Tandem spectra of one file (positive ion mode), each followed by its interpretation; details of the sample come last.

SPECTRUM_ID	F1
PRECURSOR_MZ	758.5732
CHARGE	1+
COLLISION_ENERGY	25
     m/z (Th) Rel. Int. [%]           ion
       86.097             5     C5H12N+
      125.001             2
      184.074           100  C5H15NO4P+
      239.097             1
      299.063             5
      355.070             1
      359.029             3
      429.088             1
      503.113             1
      758.575             6   precursor
//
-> PC 34:2, C42H80NO8P, [M+H]+; phosphatidylcholine by its class-specific fragments. RT = 375 s

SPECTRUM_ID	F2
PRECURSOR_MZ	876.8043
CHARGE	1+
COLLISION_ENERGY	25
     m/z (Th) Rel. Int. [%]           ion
       81.071             5       C6H9+
       83.087             4      C6H11+
       85.102             2
       93.071             1
       95.086             9      C7H11+
       97.102             4      C7H13+
      107.087             1
      109.102             5      C8H13+
      111.118             2
      121.102             3
      123.117             2
      135.118             3
      137.133             1
      149.133             1
      165.164             1
      239.238             3
      247.244             2
      265.253             8
      339.291             2
      575.504             2
      576.511             4
      577.521           100
      578.522             3
      579.529             3
      602.525             3
      603.537            52
//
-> triacylglycerol; TG 52:2; C55H102O6; [M+NH4]+. RT = 380 s

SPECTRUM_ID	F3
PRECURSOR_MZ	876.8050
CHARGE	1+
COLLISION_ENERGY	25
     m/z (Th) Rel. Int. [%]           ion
       81.071             5       C6H9+
       83.086             5      C6H11+
       85.102             2
       93.071             1
       95.086             8      C7H11+
       97.102             4
      109.102             5      C8H13+
      111.117             2
      121.102             4
      123.118             2
      135.118             3
      137.133             1
      149.133             2
      165.164             1
      227.943             2
      239.239             2
      247.244             3
      265.254             6    C18H33O+
      339.292             2
      575.504             2
      576.512             4
      577.521           100
      578.526             3
      579.532             4
      602.527             2
      603.537            55
      604.540             1
      605.547             1
//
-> Level 3: TG 52:2 | C55H102O6 | [M+NH4]+. RT = 366 s

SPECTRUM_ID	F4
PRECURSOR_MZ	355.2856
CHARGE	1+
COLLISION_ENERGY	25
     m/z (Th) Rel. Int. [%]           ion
       81.071            26       C6H9+
       83.086            16      C6H11+
       90.977             7
       95.086            32      C7H11+
       97.102            24      C7H13+
      107.087            11      C8H11+
      109.102            26      C8H13+
      111.118            10      C8H15+
      121.102             8      C9H13+
      123.081             7     C8H11O+
      123.117            15      C9H15+
      133.102             9     C10H13+
      135.117             8     C10H15+
      137.133             9
      141.128             7     C9H17O+
      147.117             6     C11H15+
      149.133             7     C11H17+
      155.144             8    C10H19O+
      161.133            10     C12H17+
      175.149             9     C13H19+
      229.876             9
      245.227            16
      253.254            13    C17H33O+
      263.237            22
      299.259            15
      308.901            18
      310.284            11
      355.288           100   precursor
//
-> Composition C21H39O4+; not identified further. Confidence 1.00. RT = 378 s

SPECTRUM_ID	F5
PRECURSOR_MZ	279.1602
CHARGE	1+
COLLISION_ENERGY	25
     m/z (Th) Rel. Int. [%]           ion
       79.055             5       C6H7+
       80.949            41
       81.071            27       C6H9+
       83.086             6      C6H11+
       90.977             6
       93.071             8       C7H9+
       95.086            30      C7H11+
      107.086            12      C8H11+
      109.102            18      C8H13+
      121.102            17      C9H13+
      123.117            11      C9H15+
      131.086             5     C10H11+
      133.102             5     C10H13+
      135.081             6     C9H11O+
      135.117            10     C10H15+
      137.133             7     C10H17+
      141.128             7     C9H17O+
      145.102             6     C11H13+
      149.024           100     C8H5O3+
      149.097             8    C10H13O+
      149.133             5     C11H17+
      153.128             5    C10H17O+
      161.133             5     C12H17+
      164.921            11
      219.058             5
      233.227             5
      243.211            14
      261.222            21
//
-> Likely formula C16H22O4 ([M+H]+, ion C16H23O4+). Class: Benzene and substituted derivatives. Confidence 1.00. RT = 377 s.
Candidates for C16H22O4 [M+H]+, with the chance of each: Dibutyl phthalate, CCCCOC(=O)c1ccccc1C(=O)OCCCC (20%); Diisobutyl phthalate, CC(C)COC(=O)c1ccccc1C(=O)OCC(C)C (4%); something else (76%)

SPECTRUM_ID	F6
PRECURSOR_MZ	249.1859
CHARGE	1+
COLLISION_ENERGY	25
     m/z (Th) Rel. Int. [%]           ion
       79.055             9       C6H7+
       81.071            22       C6H9+
       93.071            22       C7H9+
       95.087            20      C7H11+
      109.102            12      C8H13+
      119.087            20      C9H11+
      121.102            18      C9H13+
      123.081            11     C8H11O+
      133.102            19     C10H13+
      135.118            10     C10H15+
      137.097            13     C9H13O+
      147.118            17     C11H15+
      151.112            12 C10H15O+ (C6H10O lost)
      163.113             9 C11H15O+ (C5H10O lost)
      180.896            25
      193.125            11 C12H17O2+ (C4H8 lost)
      203.181            21 C15H23+ (CH2O2 lost)
      211.050            10
      213.166            12 C16H21+ (2 H2O lost)
      221.192            27 C15H25O+ (CO lost)
      231.139            12
      231.176            22 C16H23O+ (H2O lost)
      231.212            20
      249.188           100   precursor
//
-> Composition C16H25O2+; not identified further. Confidence 1.00. RT = 362 s

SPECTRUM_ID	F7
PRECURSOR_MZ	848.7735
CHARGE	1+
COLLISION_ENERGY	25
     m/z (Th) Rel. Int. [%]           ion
       81.071            13       C6H9+
       83.087             9      C6H11+
       95.086             9      C7H11+
       97.102             8      C7H13+
      109.102             7      C8H13+
      121.102             8      C9H13+
      123.118             6      C9H15+
      137.134             7     C10H17+
      184.075            12
      230.131             7
      237.222             6
      239.238             6
      435.120             4
      549.490            58
      551.502            21
      575.506           100   C37H67O4+
      577.519            57
      603.534             8
      649.377             4
//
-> TG 50:2, C53H98O6, [M+NH4]+ (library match). Class: triacylglycerol. RT = 380 s

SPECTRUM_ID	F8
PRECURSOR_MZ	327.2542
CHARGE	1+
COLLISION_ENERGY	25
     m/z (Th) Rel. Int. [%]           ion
       81.071            24       C6H9+
       83.087            16      C6H11+
       89.061             7
       95.087            32      C7H11+
       97.102            16      C7H13+
       98.985            22
      109.102            24      C8H13+
      111.118            16      C8H15+
      119.086             9      C9H11+
      121.102            12      C9H13+
      123.082             8     C8H11O+
      123.117            18      C9H15+
      129.055             9     C6H9O3+
      135.117            10     C10H15+
      137.133            10     C10H17+
      141.128             7     C9H17O+
      149.134             7     C11H17+
      151.149             7     C11H19+
      174.993             9
      207.212            10     C15H27+
      217.195            20
      225.222            13    C15H29O+
      235.207            13 C16H27O+ (C3H8O3 lost)
      271.228            27
      277.218            13 C18H29O2+ (CH6O2 lost)
      291.195             8
      295.226            17
      327.254           100   precursor
//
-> Composition C19H35O4+; not identified further. Confidence 0.97. RT = 381 s

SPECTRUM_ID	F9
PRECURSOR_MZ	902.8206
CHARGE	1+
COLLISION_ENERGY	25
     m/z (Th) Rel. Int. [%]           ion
       81.071             6       C6H9+
       83.086             4
       95.086             6      C7H11+
       97.102             3
      109.102             4      C8H13+
      121.101             5      C9H13+
      123.117             2
      135.117             3
      149.133             3
      164.210             2
      184.074             3
      222.983             2
      230.024             2
      247.242             2
      265.253            10
      339.289             3
      447.685             2
      575.500             3
      577.521             3
      601.516             7
      602.524             4
      603.537           100
      603.648             5    C42H83O+
      605.546             7
      629.551             7
//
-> Level 3: TG 54:3 | C57H104O6 | [M+NH4]+. RT = 368 s

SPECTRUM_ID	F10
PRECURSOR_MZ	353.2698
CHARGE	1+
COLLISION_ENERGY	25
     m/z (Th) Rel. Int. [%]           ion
       81.071            78       C6H9+
       83.086            56      C6H11+
       90.977            16
       95.086           100      C7H11+
       97.102            54      C7H13+
      107.086            19      C8H11+
      109.102            71      C8H13+
      110.922            15
      111.117            37      C8H15+
      123.117            57      C9H15+
      133.103            15     C10H13+
      135.117            25     C10H15+
      137.132            17
      141.128            20     C9H17O+
      149.133            22
      155.143            27
      161.133            23
      163.148            19
      165.127            17
      165.163            16
      245.227            41
      253.252            19
      263.236            62
      281.248            16
      299.259            28
      308.901            46
      313.235            15
      337.276            17
//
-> Composition C21H37O4+; not identified further. Confidence 0.90. RT = 371 s

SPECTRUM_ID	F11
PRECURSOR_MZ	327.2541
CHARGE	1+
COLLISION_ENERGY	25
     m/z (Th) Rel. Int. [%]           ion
       81.071            27       C6H9+
       83.086            17      C6H11+
       89.061             9
       95.086            30      C7H11+
       97.102            17      C7H13+
       98.985            19
      109.102            29      C8H13+
      111.118            13      C8H15+
      121.102             7      C9H13+
      123.118            17      C9H15+
      127.113            11     C8H15O+
      129.054             8
      133.102             7     C10H13+
      135.118            13     C10H15+
      137.097             9     C9H13O+
      137.134            10     C10H17+
      141.128             7     C9H17O+
      147.118             8     C11H15+
      151.149             7     C11H19+
      207.210             8
      217.197            15     C16H25+
      225.222            14    C15H29O+
      235.207            16 C16H27O+ (C3H8O3 lost)
      253.217             8 C16H29O2+ (C3H6O2 lost)
      271.228            28
      277.218             9 C18H29O2+ (CH6O2 lost)
      295.228            14 C18H31O3+ (CH4O lost)
      327.255           100   precursor
//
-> Composition C19H35O4+; not identified further. Confidence 0.97. RT = 368 s

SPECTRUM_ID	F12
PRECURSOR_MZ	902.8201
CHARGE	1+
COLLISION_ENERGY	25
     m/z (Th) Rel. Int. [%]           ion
       81.071             3
       83.086             3
       95.086             6      C7H11+
       97.102             4
      121.102             5      C9H13+
      135.117             5     C10H15+
      184.074             4
      214.247             2
      247.243             4     C18H31+
      265.253             9
      575.503             5
      577.516             5
      601.521             7
      602.532             4
      603.536           100
      605.552             8
      629.555             4
      652.921             3
//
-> Lipid: TG 54:3 (C57H104O6, [M+NH4]+). RT = 376 s

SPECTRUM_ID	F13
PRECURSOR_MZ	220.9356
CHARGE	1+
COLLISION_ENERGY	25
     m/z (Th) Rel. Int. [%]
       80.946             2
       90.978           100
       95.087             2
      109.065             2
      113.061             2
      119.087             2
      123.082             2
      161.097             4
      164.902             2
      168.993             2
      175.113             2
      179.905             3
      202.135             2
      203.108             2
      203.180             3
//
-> No annotation. RT = 365 s

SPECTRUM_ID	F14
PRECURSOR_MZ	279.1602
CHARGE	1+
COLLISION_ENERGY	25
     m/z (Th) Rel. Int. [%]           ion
       80.949            40
       81.071            25       C6H9+
       83.086             6      C6H11+
       90.977             6
       93.071             8       C7H9+
       95.086            29      C7H11+
       99.081             6     C6H11O+
      107.086            11      C8H11+
      109.102            22      C8H13+
      121.102            21      C9H13+
      123.081             5     C8H11O+
      123.118            14      C9H15+
      135.081             5     C9H11O+
      135.118            12     C10H15+
      137.133             7     C10H17+
      141.128             8
      147.118             6     C11H15+
      149.024           100     C8H5O3+
      149.097             6    C10H13O+
      149.133             5     C11H17+
      153.129             5    C10H17O+
      161.133             6     C12H17+
      164.921            12
      219.057             8
      219.212             6
      243.213            14
      261.188             6
      261.222            19
//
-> Composition C16H23O4+; not identified further. Confidence 0.99. RT = 369 s

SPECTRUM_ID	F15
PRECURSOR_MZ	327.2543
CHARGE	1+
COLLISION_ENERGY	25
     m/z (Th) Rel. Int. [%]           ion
       81.071            23       C6H9+
       83.086            19      C6H11+
       95.086            33      C7H11+
       97.102            16      C7H13+
       98.985            15
      109.102            27      C8H13+
      111.117            14      C8H15+
      121.102             7      C9H13+
      123.117            20      C9H15+
      127.112            10     C8H15O+
      129.055             8     C6H9O3+
      135.117            11
      137.133             7
      147.117            10
      151.149             8     C11H19+
      161.133            10     C12H17+
      175.148             8
      207.211            12
      217.196            17
      225.222            12
      235.206            12
      253.217             8
      271.228            28
      277.217             8
      285.205             8
      291.196             8
      295.228            14
      327.254           100   precursor
//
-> Composition C19H35O4+; not identified further. Confidence 0.97. RT = 374 s

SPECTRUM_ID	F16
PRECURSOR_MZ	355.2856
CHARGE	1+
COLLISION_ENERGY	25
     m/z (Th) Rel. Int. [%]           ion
       81.071            25       C6H9+
       83.086            20      C6H11+
       85.102             7      C6H13+
       90.978             7
       95.086            30      C7H11+
       97.102            22      C7H13+
       99.081             7     C6H11O+
      107.087             7      C8H11+
      109.102            19      C8H13+
      111.118            10      C8H15+
      121.102             9      C9H13+
      123.118            19      C9H15+
      133.102             6     C10H13+
      135.117            11     C10H15+
      137.133            10     C10H17+
      149.134             9     C11H17+
      151.149             6     C11H19+
      153.129             6    C10H17O+
      155.144             8    C10H19O+
      161.134             8     C12H17+
      245.228            20     C18H29+
      253.254             7    C17H33O+
      263.238            20 C18H31O+ (C3H8O3 lost)
      277.217             6
      299.259            13
      308.901            18
      310.281             6
      355.287           100   precursor
//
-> Composition C21H39O4+; not identified further. Possibly formed in the source. Confidence 1.00. RT = 364 s

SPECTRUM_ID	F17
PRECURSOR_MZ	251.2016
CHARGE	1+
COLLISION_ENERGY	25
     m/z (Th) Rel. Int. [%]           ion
       81.071            21       C6H9+
       85.065             8      C5H9O+
       93.071            12       C7H9+
       95.086            24      C7H11+
       97.065            14      C6H9O+
       97.102             9      C7H13+
       98.985            15
       99.081             8     C6H11O+
      107.086            13      C8H11+
      109.102            18      C8H13+
      113.097            14     C7H13O+
      119.086            11      C9H11+
      121.102            27      C9H13+
      123.081            10     C8H11O+
      123.117             9      C9H15+
      133.102            15     C10H13+
      135.117            14     C10H15+
      137.096             9
      147.118            14     C11H15+
      149.097             9    C10H13O+
      149.133             8     C11H17+
      159.117             9
      161.133            12 C12H17+ (C4H10O2 lost)
      191.179            10
      215.181            31 C16H23+ (2 H2O lost)
      233.191            38 C16H25O+ (H2O lost)
      241.988             8
      251.201           100   precursor
//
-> Composition C16H27O2+; not identified further. Confidence 1.00. RT = 372 s

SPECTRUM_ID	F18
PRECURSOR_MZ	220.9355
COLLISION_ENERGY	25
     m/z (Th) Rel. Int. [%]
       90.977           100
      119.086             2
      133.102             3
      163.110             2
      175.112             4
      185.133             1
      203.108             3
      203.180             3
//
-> Unassigned. RT = 379 s

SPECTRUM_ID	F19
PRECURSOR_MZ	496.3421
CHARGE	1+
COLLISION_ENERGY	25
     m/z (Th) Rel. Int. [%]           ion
       77.089             3
       82.075             3
       86.097             7     C5H12N+
       89.060            10
      104.108            63    C5H14NO+
      133.086             9
      177.113             3
      184.074           100  C5H15NO4P+
      216.990             3
      283.177            15
      478.332            13 C24H49NO6P+ (H2O lost)
      496.342            44   precursor
//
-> lysophosphatidylcholine; LPC 16:0; C24H50NO7P; [M+H]+. RT = 375 s

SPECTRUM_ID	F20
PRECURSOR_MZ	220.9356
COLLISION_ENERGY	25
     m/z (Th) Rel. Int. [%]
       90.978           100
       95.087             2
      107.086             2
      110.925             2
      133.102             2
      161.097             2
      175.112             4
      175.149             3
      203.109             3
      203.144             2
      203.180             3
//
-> Not annotated. RT = 372 s

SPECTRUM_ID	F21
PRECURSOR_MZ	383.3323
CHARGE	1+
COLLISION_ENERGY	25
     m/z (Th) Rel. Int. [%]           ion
       81.071             3       C6H9+
       95.086             1      C7H11+
      107.050             1      C7H7O+
      109.102             1      C8H13+
      157.102             1     C12H13+
      247.244             1     C18H31+
      341.271             1
      365.321             1
      383.332           100   precursor
//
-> Composition C27H43O+; not identified further. Class: Steroids and steroid derivatives. Confidence 1.00. RT = 363 s

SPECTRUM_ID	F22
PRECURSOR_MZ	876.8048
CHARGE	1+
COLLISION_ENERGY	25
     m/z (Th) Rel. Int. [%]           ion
       81.071             5       C6H9+
       83.086             6      C6H11+
       85.102             2
       95.086             8      C7H11+
       97.102             5      C7H13+
      109.102             4
      111.118             2
      121.102             3
      123.118             3
      135.118             3
      137.133             1
      149.133             2
      151.148             1
      163.149             1
      165.165             1
      239.238             3
      247.243             3
      265.254             8
      313.274             1
      339.291             2
      575.506             3
      576.508             4
      577.521           100
      577.738             1
      578.524             3
      579.530             3
      602.526             3
      603.537            57
//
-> Level 3: TG 52:2 | C55H102O6 | [M+NH4]+. RT = 373 s

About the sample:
Organism: Mus musculus
Instrument: Thermo Q Exactive Plus Orbitrap
Sample: treatment: normal diet; genotype: wild type; method: positive mode, reversed phase C18; material: liver; time: 16 weeks; chromatography: Reversed phase; ACQUITY UPLC CSH C18 (100 x 2.1mm,1.7um)
Project: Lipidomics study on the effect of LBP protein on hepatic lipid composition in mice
